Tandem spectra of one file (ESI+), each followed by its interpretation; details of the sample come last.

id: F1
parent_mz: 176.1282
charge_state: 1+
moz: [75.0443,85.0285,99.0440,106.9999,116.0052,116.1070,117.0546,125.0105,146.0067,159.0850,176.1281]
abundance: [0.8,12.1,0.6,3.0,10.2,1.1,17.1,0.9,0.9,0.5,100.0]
Ion formula C8H18NO3+; adduct and structure open. (p = 0.92). Observed at 22 s.
Candidates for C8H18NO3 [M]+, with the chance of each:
- [(2R)-2-hydroxy-4-methoxy-4-oxobutyl]-trimethylazanium, COC(=O)CC(O)C[N+](C)(C)C: 0.13
- something else: 0.87
Assigned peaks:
- m/z 75.0443 C3H7O2+
- m/z 85.0285 C4H5O2+ loss of C4H13NO
- m/z 116.1070 C6H14NO+ loss of C2H4O2
- m/z 117.0546 C5H9O3+ loss of C3H9N
- m/z 176.1281 precursor

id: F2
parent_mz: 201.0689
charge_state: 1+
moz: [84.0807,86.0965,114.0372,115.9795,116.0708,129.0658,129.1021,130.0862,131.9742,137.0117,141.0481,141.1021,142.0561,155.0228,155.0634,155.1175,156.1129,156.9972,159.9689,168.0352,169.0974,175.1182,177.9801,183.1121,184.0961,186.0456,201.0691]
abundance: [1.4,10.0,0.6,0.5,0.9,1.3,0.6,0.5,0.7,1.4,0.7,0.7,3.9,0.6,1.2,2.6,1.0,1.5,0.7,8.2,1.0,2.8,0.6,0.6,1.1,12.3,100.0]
Ion C8H13N2O2S+, likely [M+H]+ of C8H12N2O2S; structure open. (p = 0.91). Observed at 27 s.
Assigned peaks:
- m/z 84.0807 C5H10N+
- m/z 86.0965 C5H12N+
- m/z 114.0372 C5H8NS+ loss of C3H5NO2
- m/z 115.9795 C3H2NO2S+ loss of C5H11N
- m/z 116.0708 C5H10NO2+ loss of C3H3NS
- m/z 129.0658 C5H9N2O2+ loss of C3H4S
- m/z 129.1021 C6H13N2O+ loss of C2OS
- m/z 130.0862 C6H12NO2+ loss of C2HNS
- m/z 141.0481 C6H9N2S+ loss of C2H4O2
- m/z 141.1021 C7H13N2O+ loss of COS
- m/z 155.0634 C7H11N2S+ loss of CH2O2
- m/z 168.0352 C7H8N2OS+•
- m/z 169.0974 C8H13N2O2+ loss of S
- m/z 186.0456 C7H10N2O2S+•
- m/z 201.0691 precursor

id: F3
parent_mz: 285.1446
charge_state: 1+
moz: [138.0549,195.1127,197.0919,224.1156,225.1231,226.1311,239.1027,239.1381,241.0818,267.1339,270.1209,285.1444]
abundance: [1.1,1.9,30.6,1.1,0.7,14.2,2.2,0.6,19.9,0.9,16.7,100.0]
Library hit: Palythene; C13H20N2O5; [M+H]+; CC=CNC1=C(OC)C(=NCC(=O)O)CC(O)(CO)C1. The isomer CCC=NC1=C(OC)C(=NCC(=O)O)CC(O)(CO)C1 fits about as well. Compound class: Carboxylic acids and derivatives. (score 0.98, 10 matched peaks). Observed at 28 s.
Assigned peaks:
- m/z 138.0549 C7H8NO2+
- m/z 195.1127 C10H15N2O2+ loss of C3H6O3
- m/z 197.0919 C9H13N2O3+ loss of C4H8O2
- m/z 226.1311 C11H18N2O3+•
- m/z 239.1027 C11H15N2O4+ loss of C2H6O
- m/z 241.0818 C10H13N2O5+ loss of C3H8
- m/z 267.1339 C13H19N2O4+ loss of H2O
- m/z 270.1209 C12H18N2O5+•
- m/z 285.1444 precursor

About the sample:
Species: Tunicata
Instrument: 6545 Q-TOF LC/MS
Preparation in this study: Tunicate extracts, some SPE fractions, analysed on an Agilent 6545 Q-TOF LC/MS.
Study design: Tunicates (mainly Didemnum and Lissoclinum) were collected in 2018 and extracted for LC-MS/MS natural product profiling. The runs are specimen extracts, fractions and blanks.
Material: tunicate
Method: Agilent 6545 Q-TOF LC/MS
Data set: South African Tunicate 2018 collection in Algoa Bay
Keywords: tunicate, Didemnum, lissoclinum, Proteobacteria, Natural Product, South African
